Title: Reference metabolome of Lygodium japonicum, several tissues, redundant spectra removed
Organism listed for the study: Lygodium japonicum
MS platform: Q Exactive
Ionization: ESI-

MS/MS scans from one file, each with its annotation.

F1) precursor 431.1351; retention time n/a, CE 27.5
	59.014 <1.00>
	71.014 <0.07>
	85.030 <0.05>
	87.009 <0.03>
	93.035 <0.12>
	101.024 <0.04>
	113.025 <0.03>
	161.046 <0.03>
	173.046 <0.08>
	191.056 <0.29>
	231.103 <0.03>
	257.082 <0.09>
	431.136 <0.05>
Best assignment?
C22H23O9-; most likely C22H24O9 as [M-H]-. No structure assigned. Likely class: Organooxygen compounds.
Peak formulas, by exact mass: 59.014: C2H3O2-; 71.014: C3H3O2-; 85.030: C4H5O2-; 93.035: C6H5O-; 101.024: C4H5O3-; 173.046: C7H9O5-; 191.056: C7H11O6-; 257.082: C15H13O4-; 431.136: C22H23O9- precursor

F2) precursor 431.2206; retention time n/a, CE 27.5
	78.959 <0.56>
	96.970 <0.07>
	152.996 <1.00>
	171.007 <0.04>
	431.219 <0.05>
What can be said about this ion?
[M-H]- of LPA 18:3, C21H37O7P.
Peak formulas, by exact mass: 78.959: O3P-; 96.970: H2O4P-; 152.996: C3H6O5P-; 171.007: C3H8O6P-; 431.219: C21H36O7P- precursor

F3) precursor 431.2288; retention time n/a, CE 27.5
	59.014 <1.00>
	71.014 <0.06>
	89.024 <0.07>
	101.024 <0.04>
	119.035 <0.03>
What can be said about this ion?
Ion formula C21H35O9-; adduct and structure open.
Peak formulas, by exact mass: 59.014: C2H3O2-; 71.014: C3H3O2-; 89.024: C3H5O3-; 101.024: C4H5O3-

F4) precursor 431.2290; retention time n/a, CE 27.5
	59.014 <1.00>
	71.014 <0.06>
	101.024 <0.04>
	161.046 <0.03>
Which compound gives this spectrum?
Ion formula C21H35O9-; adduct and structure open.
Peak formulas, by exact mass: 59.014: C2H3O2-; 71.014: C3H3O2-

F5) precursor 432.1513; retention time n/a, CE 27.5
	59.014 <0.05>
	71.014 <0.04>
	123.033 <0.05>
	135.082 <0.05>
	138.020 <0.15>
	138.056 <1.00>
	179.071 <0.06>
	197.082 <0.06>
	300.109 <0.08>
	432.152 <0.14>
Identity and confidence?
C18H26NO11-; most likely C18H27NO11 as [M-H]-. No structure assigned.
Peak formulas, by exact mass: 59.014: C2H3O2-; 135.082: C9H11O-; 138.020: C6H4NO3-; 138.056: C7H8NO2-; 179.071: C10H11O3-; 197.082: C10H13O4-; 300.109: C13H18NO7-; 432.152: C18H26NO11- precursor

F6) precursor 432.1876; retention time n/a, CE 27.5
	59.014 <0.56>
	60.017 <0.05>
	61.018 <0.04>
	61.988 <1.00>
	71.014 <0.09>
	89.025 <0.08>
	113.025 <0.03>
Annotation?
Best ion formula, uncertain: C19H30NO10-.
Peak formulas, by exact mass: 59.014: C2H3O2-; 71.014: C3H3O2-; 89.025: C3H5O3-

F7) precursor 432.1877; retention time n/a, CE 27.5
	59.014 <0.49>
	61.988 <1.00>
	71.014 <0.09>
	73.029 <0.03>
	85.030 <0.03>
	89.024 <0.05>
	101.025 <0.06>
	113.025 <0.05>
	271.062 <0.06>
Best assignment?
Best ion formula, uncertain: C19H30NO10-.
Peak formulas, by exact mass: 59.014: C2H3O2-; 71.014: C3H3O2-; 89.024: C3H5O3-; 101.025: C4H5O3-; 113.025: C5H5O3-

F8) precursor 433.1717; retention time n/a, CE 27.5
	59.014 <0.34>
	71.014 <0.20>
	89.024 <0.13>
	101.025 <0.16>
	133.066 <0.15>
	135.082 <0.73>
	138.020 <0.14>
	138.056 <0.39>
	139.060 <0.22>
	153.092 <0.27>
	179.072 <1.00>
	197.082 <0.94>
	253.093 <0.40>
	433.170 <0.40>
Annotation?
Ion formula C19H29O11-; adduct and structure open.
Peak formulas, by exact mass: 59.014: C2H3O2-; 71.014: C3H3O2-; 89.024: C3H5O3-; 101.025: C4H5O3-; 133.066: C9H9O-; 135.082: C9H11O-; 153.092: C9H13O2-; 179.072: C10H11O3-; 197.082: C10H13O4-; 253.093: C9H17O8-; 433.170: C19H29O11- precursor

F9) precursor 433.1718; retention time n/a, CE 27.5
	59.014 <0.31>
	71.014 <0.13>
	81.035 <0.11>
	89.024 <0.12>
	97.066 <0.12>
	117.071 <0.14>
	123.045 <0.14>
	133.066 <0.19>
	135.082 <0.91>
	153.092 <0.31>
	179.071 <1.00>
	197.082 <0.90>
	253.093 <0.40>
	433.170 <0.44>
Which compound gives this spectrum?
Ion formula C19H29O11-; adduct and structure open.
Peak formulas, by exact mass: 59.014: C2H3O2-; 71.014: C3H3O2-; 81.035: C5H5O-; 89.024: C3H5O3-; 97.066: C6H9O-; 117.071: C9H9-; 123.045: C7H7O2-; 133.066: C9H9O-; 135.082: C9H11O-; 153.092: C9H13O2-; 179.071: C10H11O3-; 197.082: C10H13O4-; 253.093: C9H17O8-; 433.170: C19H29O11- precursor

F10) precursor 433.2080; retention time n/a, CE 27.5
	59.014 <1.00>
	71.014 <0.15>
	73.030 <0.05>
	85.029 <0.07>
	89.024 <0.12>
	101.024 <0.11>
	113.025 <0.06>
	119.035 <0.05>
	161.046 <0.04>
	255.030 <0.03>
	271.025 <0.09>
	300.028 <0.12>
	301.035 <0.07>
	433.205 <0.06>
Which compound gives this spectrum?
Ion formula C20H33O10-; adduct and structure open.
Peak formulas, by exact mass: 59.014: C2H3O2-; 71.014: C3H3O2-; 73.030: C3H5O2-; 85.029: C4H5O2-; 89.024: C3H5O3-; 101.024: C4H5O3-; 113.025: C5H5O3-; 119.035: C4H7O4-; 433.205: C20H33O10- precursor

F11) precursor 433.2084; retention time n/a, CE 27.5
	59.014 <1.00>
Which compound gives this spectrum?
Ion formula C20H33O10-; adduct and structure open.
Peak formulas, by exact mass: 59.014: C2H3O2-

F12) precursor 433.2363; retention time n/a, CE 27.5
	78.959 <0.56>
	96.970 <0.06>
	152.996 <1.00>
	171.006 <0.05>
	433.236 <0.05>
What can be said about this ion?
C21H38O7P-; most likely C21H39O7P as [M-H]-. No structure assigned. Likely class: Glycerophospholipids.
Peak formulas, by exact mass: 78.959: O3P-; 96.970: H2O4P-; 152.996: C3H6O5P-; 171.006: C3H8O6P-; 433.236: C21H38O7P- precursor

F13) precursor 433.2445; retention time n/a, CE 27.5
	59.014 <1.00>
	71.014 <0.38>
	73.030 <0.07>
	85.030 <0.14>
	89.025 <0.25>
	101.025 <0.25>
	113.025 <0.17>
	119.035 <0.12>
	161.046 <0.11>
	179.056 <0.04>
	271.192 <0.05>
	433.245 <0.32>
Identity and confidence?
Level 3: related to the [M-H]- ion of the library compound, CC(O)C=CC1C(C)C(OC2OC(CO)C(O)C(O)C2O)C(O)CC1(C)C, with +C2H4O (+44.0262 Da). So [M-H]- of C21H38O9. The scaffold is a hypothesis.
Peak formulas, by exact mass: 59.014: C2H3O2-; 71.014: C3H3O2-; 73.030: C3H5O2-; 85.030: C4H5O2-; 89.025: C3H5O3-; 101.025: C4H5O3-; 113.025: C5H5O3-; 119.035: C4H7O4-; 161.046: C6H9O5-; 271.192: C15H27O4-; 433.245: C21H37O9- precursor

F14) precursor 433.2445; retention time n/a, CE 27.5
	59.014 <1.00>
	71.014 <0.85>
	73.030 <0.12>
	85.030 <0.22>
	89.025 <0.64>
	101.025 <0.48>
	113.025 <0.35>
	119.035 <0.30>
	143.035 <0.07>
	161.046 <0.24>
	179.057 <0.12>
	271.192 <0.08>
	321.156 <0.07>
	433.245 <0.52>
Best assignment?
Ion formula C21H37O9-; adduct and structure open.
Peak formulas, by exact mass: 59.014: C2H3O2-; 71.014: C3H3O2-; 73.030: C3H5O2-; 85.030: C4H5O2-; 89.025: C3H5O3-; 101.025: C4H5O3-; 113.025: C5H5O3-; 119.035: C4H7O4-; 143.035: C6H7O4-; 161.046: C6H9O5-; 179.057: C6H11O6-; 271.192: C15H27O4-; 321.156: C14H25O8-; 433.245: C21H37O9- precursor

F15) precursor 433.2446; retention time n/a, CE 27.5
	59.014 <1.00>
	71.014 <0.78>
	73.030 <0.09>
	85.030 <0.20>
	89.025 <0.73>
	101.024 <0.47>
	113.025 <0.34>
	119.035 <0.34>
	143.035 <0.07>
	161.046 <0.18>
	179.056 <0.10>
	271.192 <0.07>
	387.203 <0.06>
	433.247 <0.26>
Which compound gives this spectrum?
Ion formula C21H37O9-; adduct and structure open.
Peak formulas, by exact mass: 59.014: C2H3O2-; 71.014: C3H3O2-; 73.030: C3H5O2-; 85.030: C4H5O2-; 89.025: C3H5O3-; 101.024: C4H5O3-; 113.025: C5H5O3-; 119.035: C4H7O4-; 143.035: C6H7O4-; 161.046: C6H9O5-; 179.056: C6H11O6-; 271.192: C15H27O4-; 387.203: C19H31O8-; 433.247: C21H37O9- precursor

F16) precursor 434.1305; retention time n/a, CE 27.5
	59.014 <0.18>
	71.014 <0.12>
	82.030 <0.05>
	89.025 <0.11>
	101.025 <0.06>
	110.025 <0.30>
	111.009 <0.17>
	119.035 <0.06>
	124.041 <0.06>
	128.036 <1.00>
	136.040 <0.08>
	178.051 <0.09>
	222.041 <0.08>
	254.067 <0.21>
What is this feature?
Best ion formula, uncertain: C17H24NO12-.
Peak formulas, by exact mass: 59.014: C2H3O2-; 71.014: C3H3O2-; 82.030: C4H4NO-; 89.025: C3H5O3-; 101.025: C4H5O3-; 110.025: C5H4NO2-; 111.009: C5H3O3-; 119.035: C4H7O4-; 124.041: C6H6NO2-; 128.036: C5H6NO3-; 136.040: C7H6NO2-; 178.051: C9H8NO3-; 222.041: C10H8NO5-; 254.067: C11H12NO6-

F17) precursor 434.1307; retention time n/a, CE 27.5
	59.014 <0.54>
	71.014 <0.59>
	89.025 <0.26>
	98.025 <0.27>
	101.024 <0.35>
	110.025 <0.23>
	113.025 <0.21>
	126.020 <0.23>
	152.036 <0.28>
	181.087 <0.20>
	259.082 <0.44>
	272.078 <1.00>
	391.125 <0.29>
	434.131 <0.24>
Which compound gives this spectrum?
Ion formula C17H24NO12-; adduct and structure open.
Peak formulas, by exact mass: 59.014: C2H3O2-; 71.014: C3H3O2-; 89.025: C3H5O3-; 98.025: C4H4NO2-; 101.024: C4H5O3-; 110.025: C5H4NO2-; 113.025: C5H5O3-; 126.020: C5H4NO3-; 152.036: C7H6NO3-; 181.087: C10H13O3-; 259.082: C11H15O7-; 272.078: C11H14NO7-; 391.125: C16H23O11-; 434.131: C17H24NO12- precursor

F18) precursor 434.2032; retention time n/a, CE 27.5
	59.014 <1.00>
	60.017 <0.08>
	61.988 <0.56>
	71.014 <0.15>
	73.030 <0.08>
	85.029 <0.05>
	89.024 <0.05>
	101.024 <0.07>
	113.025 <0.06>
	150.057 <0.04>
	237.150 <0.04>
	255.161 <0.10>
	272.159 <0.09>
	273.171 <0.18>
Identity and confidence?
Best ion formula, uncertain: C19H32NO10-.
Peak formulas, by exact mass: 59.014: C2H3O2-; 71.014: C3H3O2-; 73.030: C3H5O2-; 85.029: C4H5O2-; 89.024: C3H5O3-; 101.024: C4H5O3-; 113.025: C5H5O3-; 150.057: C8H8NO2-; 237.150: C14H21O3-; 255.161: C14H23O4-; 273.171: C14H25O5-

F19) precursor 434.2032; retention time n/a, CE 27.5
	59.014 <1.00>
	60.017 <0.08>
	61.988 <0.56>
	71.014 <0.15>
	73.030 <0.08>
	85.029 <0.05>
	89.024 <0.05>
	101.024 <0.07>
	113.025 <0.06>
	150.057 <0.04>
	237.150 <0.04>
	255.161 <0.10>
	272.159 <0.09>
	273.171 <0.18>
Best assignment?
Best ion formula, uncertain: C19H32NO10-.
Peak formulas, by exact mass: 59.014: C2H3O2-; 71.014: C3H3O2-; 73.030: C3H5O2-; 85.029: C4H5O2-; 89.024: C3H5O3-; 101.024: C4H5O3-; 113.025: C5H5O3-; 150.057: C8H8NO2-; 237.150: C14H21O3-; 255.161: C14H23O4-; 273.171: C14H25O5-

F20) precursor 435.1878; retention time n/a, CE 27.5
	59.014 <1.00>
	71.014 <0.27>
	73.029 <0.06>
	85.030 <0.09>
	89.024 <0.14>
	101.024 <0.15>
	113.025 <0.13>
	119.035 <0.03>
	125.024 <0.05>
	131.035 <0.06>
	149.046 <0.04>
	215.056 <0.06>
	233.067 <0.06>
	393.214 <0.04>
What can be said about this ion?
Ion formula C19H31O11-; adduct and structure open.
Peak formulas, by exact mass: 59.014: C2H3O2-; 71.014: C3H3O2-; 73.029: C3H5O2-; 85.030: C4H5O2-; 89.024: C3H5O3-; 101.024: C4H5O3-; 113.025: C5H5O3-; 125.024: C6H5O3-; 131.035: C5H7O4-; 215.056: C9H11O6-; 233.067: C9H13O7-

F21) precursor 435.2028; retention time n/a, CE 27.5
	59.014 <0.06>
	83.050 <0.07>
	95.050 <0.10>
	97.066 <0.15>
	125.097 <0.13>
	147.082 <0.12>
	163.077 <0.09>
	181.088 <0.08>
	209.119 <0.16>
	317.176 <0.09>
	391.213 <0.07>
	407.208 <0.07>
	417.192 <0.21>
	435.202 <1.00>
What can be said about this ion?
C23H31O8-; most likely C23H32O8 as [M-H]-. No structure assigned.
Peak formulas, by exact mass: 59.014: C2H3O2-; 83.050: C5H7O-; 95.050: C6H7O-; 97.066: C6H9O-; 125.097: C8H13O-; 147.082: C10H11O-; 163.077: C10H11O2-; 181.088: C10H13O3-; 209.119: C12H17O3-; 317.176: C19H25O4-; 391.213: C22H31O6-; 407.208: C22H31O7-; 417.192: C23H29O7-; 435.202: C23H31O8- precursor

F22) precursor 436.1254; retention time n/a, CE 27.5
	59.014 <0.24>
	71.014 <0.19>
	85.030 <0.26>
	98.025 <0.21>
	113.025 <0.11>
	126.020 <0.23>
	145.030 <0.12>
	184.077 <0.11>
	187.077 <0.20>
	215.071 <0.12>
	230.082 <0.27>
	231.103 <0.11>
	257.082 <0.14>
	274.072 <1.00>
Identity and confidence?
C20H22NO10-; most likely C20H23NO10 as [M-H]-. No structure assigned.
Peak formulas, by exact mass: 59.014: C2H3O2-; 71.014: C3H3O2-; 85.030: C4H5O2-; 98.025: C4H4NO2-; 113.025: C5H5O3-; 126.020: C5H4NO3-; 145.030: C9H5O2-; 184.077: C12H10NO-; 187.077: C12H11O2-; 215.071: C13H11O3-; 230.082: C13H12NO3-; 231.103: C14H15O3-; 257.082: C15H13O4-; 274.072: C14H12NO5-

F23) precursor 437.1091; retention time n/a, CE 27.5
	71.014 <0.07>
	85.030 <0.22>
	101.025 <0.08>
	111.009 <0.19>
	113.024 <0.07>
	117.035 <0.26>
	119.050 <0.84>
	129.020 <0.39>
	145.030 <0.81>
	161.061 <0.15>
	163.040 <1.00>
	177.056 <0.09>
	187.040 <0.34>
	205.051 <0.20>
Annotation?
C20H21O11-; most likely C20H22O11 as [M-H]-. No structure assigned.
Peak formulas, by exact mass: 71.014: C3H3O2-; 85.030: C4H5O2-; 101.025: C4H5O3-; 111.009: C5H3O3-; 113.024: C5H5O3-; 117.035: C8H5O-; 119.050: C8H7O-; 129.020: C5H5O4-; 145.030: C9H5O2-; 161.061: C10H9O2-; 163.040: C9H7O3-; 177.056: C10H9O3-; 187.040: C11H7O3-; 205.051: C11H9O4-

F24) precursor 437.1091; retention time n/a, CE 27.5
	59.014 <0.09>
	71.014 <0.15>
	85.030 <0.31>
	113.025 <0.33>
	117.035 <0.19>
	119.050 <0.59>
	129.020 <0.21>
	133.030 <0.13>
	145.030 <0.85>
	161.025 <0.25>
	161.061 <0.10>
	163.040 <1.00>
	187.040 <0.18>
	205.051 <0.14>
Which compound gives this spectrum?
C20H21O11-; most likely C20H22O11 as [M-H]-. No structure assigned.
Peak formulas, by exact mass: 59.014: C2H3O2-; 71.014: C3H3O2-; 85.030: C4H5O2-; 113.025: C5H5O3-; 117.035: C8H5O-; 119.050: C8H7O-; 129.020: C5H5O4-; 133.030: C8H5O2-; 145.030: C9H5O2-; 161.025: C9H5O3-; 161.061: C10H9O2-; 163.040: C9H7O3-; 187.040: C11H7O3-; 205.051: C11H9O4-

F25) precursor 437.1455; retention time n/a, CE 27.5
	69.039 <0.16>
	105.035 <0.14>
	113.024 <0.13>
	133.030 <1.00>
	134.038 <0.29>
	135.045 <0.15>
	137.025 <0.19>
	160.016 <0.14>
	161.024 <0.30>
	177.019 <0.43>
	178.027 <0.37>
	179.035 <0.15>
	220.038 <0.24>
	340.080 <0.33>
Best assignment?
C21H25O10-; most likely C21H26O10 as [M-H]-. No structure assigned. Likely class: Cinnamic acids and derivatives.
Peak formulas, by exact mass: 105.035: C7H5O-; 113.024: C5H5O3-; 133.030: C8H5O2-; 134.038: C8H6O2-•; 135.045: C8H7O2-; 137.025: C7H5O3-; 161.024: C9H5O3-; 177.019: C9H5O4-; 178.027: C9H6O4-•; 179.035: C9H7O4-; 220.038: C11H8O5-•; 340.080: C15H16O9-•

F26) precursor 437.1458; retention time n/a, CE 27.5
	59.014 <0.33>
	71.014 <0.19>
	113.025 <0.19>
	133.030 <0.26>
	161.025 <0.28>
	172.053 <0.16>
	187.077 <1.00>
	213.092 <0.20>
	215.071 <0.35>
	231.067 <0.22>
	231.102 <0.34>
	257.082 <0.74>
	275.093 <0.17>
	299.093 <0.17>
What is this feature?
C21H25O10-; most likely C21H26O10 as [M-H]-. No structure assigned.
Peak formulas, by exact mass: 59.014: C2H3O2-; 71.014: C3H3O2-; 113.025: C5H5O3-; 133.030: C8H5O2-; 161.025: C9H5O3-; 172.053: C11H8O2-•; 187.077: C12H11O2-; 213.092: C14H13O2-; 215.071: C13H11O3-; 231.067: C13H11O4-; 231.102: C14H15O3-; 257.082: C15H13O4-; 275.093: C15H15O5-; 299.093: C17H15O5-

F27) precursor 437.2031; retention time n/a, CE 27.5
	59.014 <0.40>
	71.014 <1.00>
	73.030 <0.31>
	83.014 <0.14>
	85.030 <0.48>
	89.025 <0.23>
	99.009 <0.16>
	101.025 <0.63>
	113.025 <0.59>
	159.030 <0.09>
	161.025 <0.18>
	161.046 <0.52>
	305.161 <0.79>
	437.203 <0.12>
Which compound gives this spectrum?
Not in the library, but it fragments like 1-Octen-3-yl primeveroside (C=CC(CCCCC)OC1OC(COC2OCC(O)C(O)C2O)C(O)C(O)C1O) offset by +15.9949 = +O. Formula C19H34O11, [M-H]-. Reads as an extra oxygen (hydroxylated or oxidized form).
Peak formulas, by exact mass: 59.014: C2H3O2-; 71.014: C3H3O2-; 73.030: C3H5O2-; 83.014: C4H3O2-; 85.030: C4H5O2-; 89.025: C3H5O3-; 99.009: C4H3O3-; 101.025: C4H5O3-; 113.025: C5H5O3-; 159.030: C6H7O5-; 161.046: C6H9O5-; 305.161: C14H25O7-; 437.203: C19H33O11- precursor

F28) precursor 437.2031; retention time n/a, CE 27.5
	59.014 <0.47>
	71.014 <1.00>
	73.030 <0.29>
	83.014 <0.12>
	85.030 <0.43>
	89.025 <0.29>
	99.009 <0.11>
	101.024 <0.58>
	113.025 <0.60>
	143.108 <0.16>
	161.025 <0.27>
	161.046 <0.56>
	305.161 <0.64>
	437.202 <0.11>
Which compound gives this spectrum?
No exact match. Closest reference: 1-Octen-3-yl primeveroside, C=CC(CCCCC)OC1OC(COC2OCC(O)C(O)C2O)C(O)C(O)C1O ([M-H]- 421.2079), shifted by +15.9949 (+O). Ion C19H33O11-, neutral C19H34O11. Likely change: an extra oxygen (hydroxylated or oxidized form). Treat the relationship as a lead only.
Peak formulas, by exact mass: 59.014: C2H3O2-; 71.014: C3H3O2-; 73.030: C3H5O2-; 83.014: C4H3O2-; 85.030: C4H5O2-; 89.025: C3H5O3-; 99.009: C4H3O3-; 101.024: C4H5O3-; 113.025: C5H5O3-; 143.108: C8H15O2-; 161.046: C6H9O5-; 305.161: C14H25O7-; 437.202: C19H33O11- precursor

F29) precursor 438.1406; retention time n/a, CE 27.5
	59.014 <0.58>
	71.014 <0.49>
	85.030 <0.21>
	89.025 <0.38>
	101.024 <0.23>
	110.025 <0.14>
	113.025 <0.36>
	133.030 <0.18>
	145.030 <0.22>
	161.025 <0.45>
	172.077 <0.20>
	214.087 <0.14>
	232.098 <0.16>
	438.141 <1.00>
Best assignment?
Ion formula C20H24NO10-; adduct and structure open.
Peak formulas, by exact mass: 59.014: C2H3O2-; 71.014: C3H3O2-; 85.030: C4H5O2-; 89.025: C3H5O3-; 101.024: C4H5O3-; 110.025: C5H4NO2-; 113.025: C5H5O3-; 133.030: C8H5O2-; 145.030: C9H5O2-; 161.025: C9H5O3-; 172.077: C11H10NO-; 214.087: C13H12NO2-; 232.098: C13H14NO3-; 438.141: C20H24NO10- precursor

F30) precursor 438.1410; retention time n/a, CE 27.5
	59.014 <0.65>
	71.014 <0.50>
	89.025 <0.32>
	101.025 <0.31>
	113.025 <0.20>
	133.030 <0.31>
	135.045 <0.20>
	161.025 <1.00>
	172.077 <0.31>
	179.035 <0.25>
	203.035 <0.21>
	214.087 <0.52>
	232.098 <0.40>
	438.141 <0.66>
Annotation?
C20H24NO10-; most likely C20H25NO10 as [M-H]-. No structure assigned.
Peak formulas, by exact mass: 59.014: C2H3O2-; 71.014: C3H3O2-; 89.025: C3H5O3-; 101.025: C4H5O3-; 113.025: C5H5O3-; 133.030: C8H5O2-; 135.045: C8H7O2-; 161.025: C9H5O3-; 172.077: C11H10NO-; 179.035: C9H7O4-; 203.035: C11H7O4-; 214.087: C13H12NO2-; 232.098: C13H14NO3-; 438.141: C20H24NO10- precursor
